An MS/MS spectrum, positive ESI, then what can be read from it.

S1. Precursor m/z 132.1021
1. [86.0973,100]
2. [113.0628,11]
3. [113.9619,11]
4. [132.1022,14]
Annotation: C6H14NO2+; most likely C6H13NO2 as [M+H]+. No structure assigned. Class: Carboxylic acids and derivatives. Confidence 0.98. Elutes at 38 s.
Candidates for C6H13NO2 [M+H]+, with the chance of each: 0.30 Isoleucine, CCC(C)C(N)C(=O)O; 0.05 Leucine, CC(C)CC(N)C(=O)O; 0.65 not listed

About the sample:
Species: Homo sapiens
MS platform: maXis
Preparation in this study: Fecal extracts analysed by untargeted LC-MS/MS on a Bruker maXis qTOF mass spectrometer.
Sample metadata: plant types per week: fewer than 5; material: feces; method: maXis qTOF LC-MS/MS
Study: Feature-Based Molecular Networking Workshop - American Gut subset with metadata for plant consumption
Repository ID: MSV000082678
